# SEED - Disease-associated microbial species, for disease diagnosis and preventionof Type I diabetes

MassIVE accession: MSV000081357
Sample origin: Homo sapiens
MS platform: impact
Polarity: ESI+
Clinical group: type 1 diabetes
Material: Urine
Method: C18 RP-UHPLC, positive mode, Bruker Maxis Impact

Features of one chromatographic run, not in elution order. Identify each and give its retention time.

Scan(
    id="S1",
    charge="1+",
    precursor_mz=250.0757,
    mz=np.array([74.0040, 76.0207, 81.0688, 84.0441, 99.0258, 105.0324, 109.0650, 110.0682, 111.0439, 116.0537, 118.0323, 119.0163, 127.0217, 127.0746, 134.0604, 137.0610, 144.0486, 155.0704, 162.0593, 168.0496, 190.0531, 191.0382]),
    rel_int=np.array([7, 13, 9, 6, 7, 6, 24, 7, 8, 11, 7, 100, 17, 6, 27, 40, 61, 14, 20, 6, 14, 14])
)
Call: Likely formula C9H15NO5S ([M+H]+, ion C9H16NO5S+). Estimated probability 0.96. Observed at 74 s.
Peak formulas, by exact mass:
- 76.0207: C2H6NS+
- 84.0441: C4H6NO+
- 99.0258: C5H7S+
- 109.0650: C7H9O+
- 111.0439: C6H7O2+
- 116.0537: C5H10NS+
- 118.0323: C4H8NOS+
- 119.0163: C4H7O2S+
- 127.0217: C6H7OS+
- 127.0746: C7H11O2+
- 134.0604: C8H8NO+
- 137.0610: C8H9O2+
- 144.0486: C6H10NOS+
- 155.0704: C8H11O3+ loss of CH5NO2S
- 162.0593: C6H12NO2S+ loss of C3H4O3
- 168.0496: C8H10NOS+ loss of CH6O4
- 190.0531: C7H12NO3S+ loss of C2H4O2
- 191.0382: C7H11O4S+ loss of C2H5NO
Possible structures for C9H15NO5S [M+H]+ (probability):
- CC(=O)NC(CSCC(C)C(=O)O)C(=O)O (0.26)
- 2-(2-acetamido-2-carboxyethyl)sulfanylbutanoic acid, CCC(SCC(NC(C)=O)C(=O)O)C(=O)O (0.03)
- CC(=O)NC(CSCCCC(=O)O)C(=O)O (in silico) (0.03)
- none of these (0.68)

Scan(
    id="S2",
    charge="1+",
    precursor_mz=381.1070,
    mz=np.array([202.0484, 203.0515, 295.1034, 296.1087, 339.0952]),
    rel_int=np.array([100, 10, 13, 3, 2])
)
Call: The ion is C18H18N2NaO6+. Estimated probability 0.96. Observed at 96 s.
Peak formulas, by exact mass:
- 202.0484: C9H9NNaO3+

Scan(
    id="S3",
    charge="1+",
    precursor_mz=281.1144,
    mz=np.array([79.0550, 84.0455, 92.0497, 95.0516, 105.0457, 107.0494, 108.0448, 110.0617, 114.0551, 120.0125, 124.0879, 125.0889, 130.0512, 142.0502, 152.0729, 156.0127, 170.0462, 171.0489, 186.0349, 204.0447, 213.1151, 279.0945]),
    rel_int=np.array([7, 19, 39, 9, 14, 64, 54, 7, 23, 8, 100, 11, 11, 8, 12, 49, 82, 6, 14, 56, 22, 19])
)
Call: Likely formula C13H16N2O5 ([M+H]+, ion C13H17N2O5+). Estimated probability 0.92. Observed at 150 s.
Peak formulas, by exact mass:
- 79.0550: C6H7+
- 84.0455: C4H6NO+
- 92.0497: C6H6N+
- 105.0457: C6H5N2+
- 107.0494: C7H7O+
- 108.0448: C6H6NO+
- 114.0551: C5H8NO2+
- 130.0512: C5H8NO3+
- 142.0502: C6H8NO3+
- 170.0462: C7H8NO4+
Possible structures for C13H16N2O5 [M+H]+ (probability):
- 5-amino-5-oxo-2-[(2-phenoxyacetyl)amino]pentanoic acid, NC(=O)CCC(NC(=O)COc1ccccc1)C(=O)O (in silico) (0.22)
- none of these (0.78)

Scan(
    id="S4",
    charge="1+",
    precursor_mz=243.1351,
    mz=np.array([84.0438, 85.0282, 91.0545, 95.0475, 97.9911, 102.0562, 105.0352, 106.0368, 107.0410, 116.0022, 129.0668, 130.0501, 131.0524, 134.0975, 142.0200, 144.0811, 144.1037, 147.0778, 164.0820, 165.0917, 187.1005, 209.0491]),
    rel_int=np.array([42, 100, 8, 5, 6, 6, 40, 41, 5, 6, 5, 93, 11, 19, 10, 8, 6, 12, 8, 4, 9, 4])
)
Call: Likely formula C11H18N2O4 ([M+H]+, ion C11H19N2O4+). Likely class: Carboxylic acids and derivatives. Estimated probability 0.96. Observed at 94 s.
Peak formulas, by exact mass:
- 84.0438: C4H6NO+
- 85.0282: C4H5O2+
- 91.0545: C7H7+
- 102.0562: C4H8NO2+
- 129.0668: C5H9N2O2+
- 130.0501: C5H8NO3+
- 134.0975: C9H12N+
- 144.0811: C10H10N+ loss of CH9NO4
- 147.0778: C5H11N2O3+ loss of C6H8O
- 165.0917: C10H13O2+ loss of CH6N2O2

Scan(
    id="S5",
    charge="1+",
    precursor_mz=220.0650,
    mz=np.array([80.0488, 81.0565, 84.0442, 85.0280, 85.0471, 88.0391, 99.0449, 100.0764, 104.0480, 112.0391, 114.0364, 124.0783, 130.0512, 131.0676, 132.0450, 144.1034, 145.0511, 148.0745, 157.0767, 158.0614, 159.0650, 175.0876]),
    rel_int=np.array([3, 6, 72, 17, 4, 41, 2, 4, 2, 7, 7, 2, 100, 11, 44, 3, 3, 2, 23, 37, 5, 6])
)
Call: Likely formula C8H13NO4S ([M+H]+, ion C8H14NO4S+). Likely class: Carboxylic acids and derivatives. Estimated probability 0.96. Observed at 27 s.
Peak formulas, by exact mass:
- 84.0442: C4H6NO+
- 85.0280: C4H5O2+
- 88.0391: C3H6NO2+
- 112.0391: C5H6NO2+
- 114.0364: C5H8NS+
- 130.0512: C5H8NO3+ loss of C3H6OS
- 132.0450: C8H6NO+ loss of H8O3S

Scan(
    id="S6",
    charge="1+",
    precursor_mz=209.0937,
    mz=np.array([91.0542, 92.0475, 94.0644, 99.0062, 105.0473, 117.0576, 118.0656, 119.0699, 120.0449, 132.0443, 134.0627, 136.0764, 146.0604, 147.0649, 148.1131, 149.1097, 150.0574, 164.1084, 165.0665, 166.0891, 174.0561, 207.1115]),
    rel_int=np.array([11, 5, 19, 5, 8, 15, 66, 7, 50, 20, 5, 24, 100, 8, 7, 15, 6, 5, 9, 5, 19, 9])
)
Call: [M+H]+ of C10H12N2O3. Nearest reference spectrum Kynurenine, C(=O)(CC(N)C(=O)O)c1ccccc1N; the fit is partial, so an isomer is as likely. Observed at 34 s.
Peak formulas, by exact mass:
- 91.0542: C7H7+
- 94.0644: C6H8N+
- 117.0576: C8H7N+•
- 118.0656: C8H8N+ loss of C2H5NO3
- 120.0449: C7H6NO+ loss of C3H7NO2
- 132.0443: C8H6NO+ loss of C2H7NO2
- 136.0764: C8H10NO+ loss of C2H3NO2
- 146.0604: C9H8NO+ loss of CH5NO2
- 174.0561: C10H8NO2+ loss of H2O + NH3

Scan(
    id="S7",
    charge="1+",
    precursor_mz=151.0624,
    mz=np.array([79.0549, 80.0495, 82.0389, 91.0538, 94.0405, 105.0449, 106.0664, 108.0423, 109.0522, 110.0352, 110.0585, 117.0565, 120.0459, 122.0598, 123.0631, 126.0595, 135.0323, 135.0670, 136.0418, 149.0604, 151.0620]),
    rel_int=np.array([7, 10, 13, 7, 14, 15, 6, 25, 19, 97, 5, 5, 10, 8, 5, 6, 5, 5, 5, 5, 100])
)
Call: The ion is C6H7N4O+. Estimated probability 1.00. Observed at 29 s.
Peak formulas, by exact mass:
- 80.0495: C5H6N+ loss of CHN3O
- 94.0405: C4H4N3+ loss of C2H3NO
- 108.0423: C4H4N4+•
- 109.0522: C4H5N4+ loss of C2H2O
- 110.0352: C4H4N3O+ loss of C2H3N

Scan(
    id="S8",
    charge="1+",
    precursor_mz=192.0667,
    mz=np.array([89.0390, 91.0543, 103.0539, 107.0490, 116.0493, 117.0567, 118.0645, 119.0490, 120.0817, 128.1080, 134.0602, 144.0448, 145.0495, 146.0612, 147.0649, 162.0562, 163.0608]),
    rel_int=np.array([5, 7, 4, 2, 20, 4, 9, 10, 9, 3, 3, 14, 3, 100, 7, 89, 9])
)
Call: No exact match. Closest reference: 1-oxo-1,2-dihydroisoquinoline-3-carboxylic acid, O=C(O)c1cc2ccccc2c(=O)[nH]1 ([M+H]+ 190.0499), shifted by +2.0157 (+H2). That gives C10H9NO3 ([M+H]+). The scaffold is a hypothesis. Observed at 88 s.
Peak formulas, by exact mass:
- 89.0390: C7H5+
- 91.0543: C7H7+
- 107.0490: C7H7O+ loss of C3H3NO2
- 116.0493: C8H6N+ loss of C2H4O3
- 118.0645: C8H8N+ loss of C2H2O3
- 119.0490: C8H7O+ loss of C2H3NO2
- 120.0817: C8H10N+ loss of C2O3
- 134.0602: C8H8NO+ loss of C2H2O2
- 144.0448: C9H6NO+ loss of CH4O2
- 146.0612: C9H8NO+ loss of CH2O2
- 162.0562: C9H8NO2+ loss of CH2O

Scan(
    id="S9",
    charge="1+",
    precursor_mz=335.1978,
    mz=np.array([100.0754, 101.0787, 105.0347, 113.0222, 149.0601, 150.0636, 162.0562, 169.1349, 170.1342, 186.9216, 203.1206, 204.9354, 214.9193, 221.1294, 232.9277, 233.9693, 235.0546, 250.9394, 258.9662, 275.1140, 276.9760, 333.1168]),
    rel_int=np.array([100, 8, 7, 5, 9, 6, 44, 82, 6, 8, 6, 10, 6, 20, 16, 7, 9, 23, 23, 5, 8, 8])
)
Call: The ion is C18H27N2O4+. Likely class: Benzene and substituted derivatives. Estimated probability 0.96. Observed at 137 s.
Peak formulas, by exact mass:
- 100.0754: C5H10NO+
- 105.0347: C7H5O+
- 149.0601: C9H9O2+
- 162.0562: C9H8NO2+
- 169.1349: C9H17N2O+
- 221.1294: C12H17N2O2+

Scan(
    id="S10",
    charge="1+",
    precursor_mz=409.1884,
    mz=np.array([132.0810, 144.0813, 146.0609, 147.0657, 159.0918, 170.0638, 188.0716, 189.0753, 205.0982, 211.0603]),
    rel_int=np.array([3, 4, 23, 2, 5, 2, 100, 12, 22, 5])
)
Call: The ion is C22H25N4O4+. Likely class: Indoles and derivatives. Estimated probability 0.99. Observed at 54 s.
Peak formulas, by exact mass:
- 144.0813: C10H10N+
- 146.0609: C9H8NO+
- 159.0918: C10H11N2+
- 188.0716: C11H10NO2+
- 205.0982: C11H13N2O2+
Possible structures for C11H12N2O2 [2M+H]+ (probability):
- Tryptophan, NC(Cc1c[nH]c2ccccc12)C(=O)O (0.30)
- none of these (0.70)

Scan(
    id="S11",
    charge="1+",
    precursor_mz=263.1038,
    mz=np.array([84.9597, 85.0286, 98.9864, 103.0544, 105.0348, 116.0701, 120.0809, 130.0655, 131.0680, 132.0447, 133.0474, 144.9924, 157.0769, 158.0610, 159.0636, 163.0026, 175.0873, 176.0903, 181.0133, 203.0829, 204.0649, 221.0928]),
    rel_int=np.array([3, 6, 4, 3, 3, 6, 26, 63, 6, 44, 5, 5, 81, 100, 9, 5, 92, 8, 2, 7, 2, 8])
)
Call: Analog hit: a known compound | CC(=O)NC(Cc1c[nH]c2ccccc(=O)c12)C(=O)O | [M+H]+ | delta -12.0000 | -C. Formula C13H14N2O4, [M+H]+. The scaffold is a hypothesis. Observed at 137 s.
Peak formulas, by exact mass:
- 103.0544: C8H7+
- 120.0809: C8H10N+
- 130.0655: C9H8N+
- 157.0769: C10H9N2+
- 158.0610: C10H8NO+
- 175.0873: C10H11N2O+ loss of C3H4O3
- 204.0649: C11H10NO3+ loss of C2H5NO

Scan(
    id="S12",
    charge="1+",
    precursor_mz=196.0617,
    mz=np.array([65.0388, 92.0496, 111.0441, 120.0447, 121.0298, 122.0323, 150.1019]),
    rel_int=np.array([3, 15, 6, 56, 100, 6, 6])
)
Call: Likely formula C9H9NO4 ([M+H]+, ion C9H10NO4+). Estimated probability 0.99. Observed at 40 s.
Peak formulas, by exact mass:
- 92.0496: C6H6N+
- 111.0441: C6H7O2+ loss of C3H3NO2
- 120.0447: C7H6NO+ loss of C2H4O3
- 121.0298: C7H5O2+ loss of C2H5NO2
Possible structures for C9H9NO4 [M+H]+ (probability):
- Salicyluric acid, O=C(O)CNC(=O)c1ccccc1O (0.09)
- 4-Hydroxyhippuric acid, O=C(O)CNC(=O)c1ccc(O)cc1 (0.05)
- m-Hydroxyhippuric acid, O=C(O)CNC(=O)c1cccc(O)c1 (0.04)
- none of these (0.82)

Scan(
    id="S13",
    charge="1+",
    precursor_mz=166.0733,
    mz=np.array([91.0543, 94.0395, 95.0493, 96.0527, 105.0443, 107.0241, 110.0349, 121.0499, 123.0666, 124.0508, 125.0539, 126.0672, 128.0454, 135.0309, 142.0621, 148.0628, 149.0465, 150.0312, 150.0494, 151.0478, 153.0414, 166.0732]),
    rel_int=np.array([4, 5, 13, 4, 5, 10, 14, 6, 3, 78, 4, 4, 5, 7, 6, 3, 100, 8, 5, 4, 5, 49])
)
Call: Likely formula C6H7N5O ([M+H]+, ion C6H8N5O+). Estimated probability 0.98. Observed at 22 s.
Peak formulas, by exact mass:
- 94.0395: C4H4N3+ loss of C2H4N2O
- 107.0241: C5H3N2O+ loss of CH5N3
- 110.0349: C4H4N3O+ loss of C2H4N2
- 124.0508: C5H6N3O+ loss of CH2N2
- 126.0672: C5H8N3O+ loss of CN2
- 135.0309: C5H3N4O+ loss of CH5N
- 149.0465: C6H5N4O+ loss of NH3
- 166.0732: C6H8N5O+ (precursor)
Possible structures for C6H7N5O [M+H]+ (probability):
- 7-MeG, Cn1cnc2nc(N)nc(O)c21 (0.34)
- 1-Methylguanine, Cn1c(N)nc2nc[nH]c2c1=O (0.05)
- none of these (0.61)

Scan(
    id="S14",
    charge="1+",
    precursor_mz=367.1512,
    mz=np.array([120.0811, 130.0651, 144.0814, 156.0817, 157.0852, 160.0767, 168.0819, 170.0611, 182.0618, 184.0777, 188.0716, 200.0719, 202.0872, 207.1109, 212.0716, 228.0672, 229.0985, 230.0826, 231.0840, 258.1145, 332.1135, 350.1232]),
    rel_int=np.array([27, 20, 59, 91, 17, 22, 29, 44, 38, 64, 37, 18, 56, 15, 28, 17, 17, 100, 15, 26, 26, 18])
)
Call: The ion is C17H23N2O7+. Estimated probability 1.00. Observed at 32 s.
Peak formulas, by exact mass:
- 120.0811: C8H10N+
- 130.0651: C9H8N+
- 144.0814: C10H10N+
- 156.0817: C11H10N+
- 160.0767: C10H10NO+
- 168.0819: C12H10N+
- 170.0611: C11H8NO+
- 182.0618: C12H8NO+
- 188.0716: C11H10NO2+
- 200.0719: C12H10NO2+
- 202.0872: C12H12NO2+
- 229.0985: C13H13N2O2+
- 230.0826: C13H12NO3+
- 258.1145: C15H16NO3+
- 332.1135: C17H18NO6+ loss of H2O + NH3
- 350.1232: C17H20NO7+ loss of NH3

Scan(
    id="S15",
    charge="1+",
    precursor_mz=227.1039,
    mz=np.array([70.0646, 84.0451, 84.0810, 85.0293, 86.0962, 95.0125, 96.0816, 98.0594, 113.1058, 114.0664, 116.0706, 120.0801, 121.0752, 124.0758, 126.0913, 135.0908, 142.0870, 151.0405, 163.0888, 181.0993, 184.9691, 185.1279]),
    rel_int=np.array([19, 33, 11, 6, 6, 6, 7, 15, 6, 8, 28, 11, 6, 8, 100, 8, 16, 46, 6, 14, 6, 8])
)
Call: Likely formula C10H14N2O4 ([M+H]+, ion C10H15N2O4+). Estimated probability 0.86. Observed at 38 s.
Peak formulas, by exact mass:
- 70.0646: C4H8N+
- 84.0451: C4H6NO+
- 84.0810: C5H10N+
- 85.0293: C4H5O2+
- 86.0962: C5H12N+
- 95.0125: C5H3O2+
- 96.0816: C6H10N+
- 98.0594: C5H8NO+
- 116.0706: C5H10NO2+
- 120.0801: C8H10N+
- 124.0758: C7H10NO+
- 126.0913: C7H12NO+
- 142.0870: C7H12NO2+ loss of C3H3NO2
- 151.0405: C8H7O3+ loss of C2H8N2O

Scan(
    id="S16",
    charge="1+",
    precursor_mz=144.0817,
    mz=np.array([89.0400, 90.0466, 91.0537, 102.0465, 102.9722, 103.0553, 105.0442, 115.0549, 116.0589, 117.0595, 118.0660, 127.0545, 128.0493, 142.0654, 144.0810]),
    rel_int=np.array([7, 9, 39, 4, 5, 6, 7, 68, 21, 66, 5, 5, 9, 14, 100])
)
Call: The ion is C10H10N+. Estimated probability 1.00. Observed at 78 s.
Peak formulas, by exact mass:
- 89.0400: C7H5+ loss of C3H5N
- 90.0466: C7H6+•
- 91.0537: C7H7+ loss of C3H3N
- 103.0553: C8H7+ loss of C2H3N
- 115.0549: C9H7+ loss of CH3N
- 127.0545: C10H7+ loss of NH3
- 128.0493: C9H6N+ loss of CH4
- 144.0810: C10H10N+ (precursor)

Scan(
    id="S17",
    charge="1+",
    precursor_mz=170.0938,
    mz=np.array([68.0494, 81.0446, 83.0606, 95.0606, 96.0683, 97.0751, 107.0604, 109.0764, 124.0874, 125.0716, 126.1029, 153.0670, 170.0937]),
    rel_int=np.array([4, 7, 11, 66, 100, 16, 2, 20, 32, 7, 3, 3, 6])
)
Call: The ion is C7H12N3O2+. Estimated probability 1.00. Observed at 14 s.
Peak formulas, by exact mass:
- 81.0446: C4H5N2+ loss of C3H7NO2
- 83.0606: C4H7N2+ loss of C3H5NO2
- 95.0606: C5H7N2+ loss of C2H5NO2
- 109.0764: C6H9N2+ loss of CH3NO2
- 124.0874: C6H10N3+ loss of CH2O2
- 125.0716: C6H9N2O+ loss of CH3NO
- 170.0937: C7H12N3O2+ (precursor)

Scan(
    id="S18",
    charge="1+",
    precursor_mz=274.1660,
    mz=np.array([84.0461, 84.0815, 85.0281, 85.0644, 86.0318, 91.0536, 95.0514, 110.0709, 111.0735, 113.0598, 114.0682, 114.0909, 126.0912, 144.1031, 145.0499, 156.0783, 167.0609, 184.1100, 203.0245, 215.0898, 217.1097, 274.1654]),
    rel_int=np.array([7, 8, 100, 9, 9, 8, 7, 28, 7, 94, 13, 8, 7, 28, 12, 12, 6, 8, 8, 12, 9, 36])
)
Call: acylcarnitine; CAR 6:1;O; C13H23NO5; [M+H]+. Observed at 41 s.
Peak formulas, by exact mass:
- 84.0815: C5H10N+
- 85.0281: C4H5O2+
- 85.0644: C5H9O+
- 91.0536: C7H7+
- 113.0598: C6H9O2+
- 114.0909: C6H12NO+
- 126.0912: C7H12NO+
- 144.1031: C7H14NO2+
- 145.0499: C6H9O4+
- 274.1654: C13H24NO5+ (precursor)
